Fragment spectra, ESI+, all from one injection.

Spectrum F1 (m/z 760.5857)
184.075 100 C5H15NO4P+
185.077 5
760.588 34 precursor
C42H83NO8P+; most likely C42H82NO8P as [M+H]+. No structure assigned. Likely class: Glycerophospholipids. Eluted at 6.5 min.

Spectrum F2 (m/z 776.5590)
79.053 6
91.055 5 C7H7+
124.998 6
133.102 5 C10H13+
157.103 4 C12H13+
159.120 5
183.118 4 C14H15+
184.074 100 C5H15NO4P+
204.087 10
262.254 6 C18H32N+
274.093 8
280.233 4
292.107 9
294.312 4
307.299 12 C21H39O+
366.138 8
385.228 8
385.273 75
386.278 13
392.296 25
393.289 8
508.286 7 C27H43NO6P+
635.544 12 C43H71O3+
636.540 6
693.991 4
776.560 90 precursor
Ion formula C45H79NO7P+; adduct and structure open. Likely class: Glycerophospholipids. Eluted at 7.1 min.

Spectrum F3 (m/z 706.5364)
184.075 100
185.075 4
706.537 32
PC 30:0, C38H76NO8P, [M+H]+; phosphatidylcholine by its class-specific fragments. Eluted at 7.1 min.

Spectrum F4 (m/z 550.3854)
104.108 23 C5H14NO+
125.001 7 C2H6O4P+
136.060 4
184.074 77 C5H15NO4P+
185.076 4
258.105 3
550.386 100 precursor
Lipid: LPC 20:1 (C28H56NO7P, [M+H]+). The chain is known only by its carbons and double bonds. Eluted at 5.3 min.

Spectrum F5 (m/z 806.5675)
86.098 6 C5H12N+
146.981 8
184.074 100 C5H15NO4P+
621.486 12 C34H70O7P+
622.495 4
623.505 5
745.481 7
804.551 29
806.570 34 precursor
C46H81NO8P+; most likely C46H80NO8P as [M+H]+. No structure assigned. Likely class: Glycerophospholipids. Eluted at 7.2 min.

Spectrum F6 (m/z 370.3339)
86.060 83 C4H8NO+
87.048 8
87.060 8
95.088 7
104.072 24 C4H10NO2+
128.056 8
137.132 6
161.134 6 C12H17+
172.951 8
189.090 8
216.180 5
219.085 6
219.180 14
223.987 6
239.072 4
268.271 5
268.299 6
268.977 7
269.282 4
274.262 4
280.270 5
284.893 7
298.962 7
309.179 5
311.293 14
313.202 6
326.716 7
326.908 5
335.164 12
336.151 11
347.694 6
348.188 20
353.159 5
357.195 8
362.661 6
370.333 100 precursor
Ion formula C22H44NO3+; adduct and structure open. Eluted at 7.0 min.

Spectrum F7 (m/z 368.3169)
86.061 100 C4H8NO+
104.071 31 C4H10NO2+
109.102 4 C8H13+
151.148 4 C11H19+
167.091 5
230.998 5
265.093 6
284.941 4
292.291 4
309.282 8 C20H37O2+ (loss of C2H5NO)
349.312 4
366.142 8
366.300 5
368.317 64 precursor
C22H42NO3+; most likely C22H41NO3 as [M+H]+. No structure assigned. Eluted at 6.1 min.

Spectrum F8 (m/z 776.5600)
117.069 5
121.101 6 C9H13+
123.119 6
129.074 5
133.101 5 C10H13+
135.118 11 C10H15+
145.103 5 C11H13+
184.073 28 C9H12O4+•
186.082 6
204.090 12
262.229 6
262.262 16
264.270 11 C18H34N+
274.093 5
290.286 5 C20H36N+
294.315 7
307.296 6
354.287 7
366.128 9
385.274 100
386.277 24
387.284 11
392.295 35
393.299 6
394.318 5
487.242 5
504.354 6
505.344 5 C30H50O4P+
546.593 5
584.844 6
635.502 6
635.534 7
636.543 22
693.931 5
693.998 11
776.563 62 precursor
Ion formula C45H79NO7P+; adduct and structure open. Likely class: Glycerophospholipids. Eluted at 6.7 min.

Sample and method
Species: Mus musculus
Instrument: Bruker impact HD (Q-TOF)
Sample metadata: material: maternal brain; time: embryonic day 17.5
Title: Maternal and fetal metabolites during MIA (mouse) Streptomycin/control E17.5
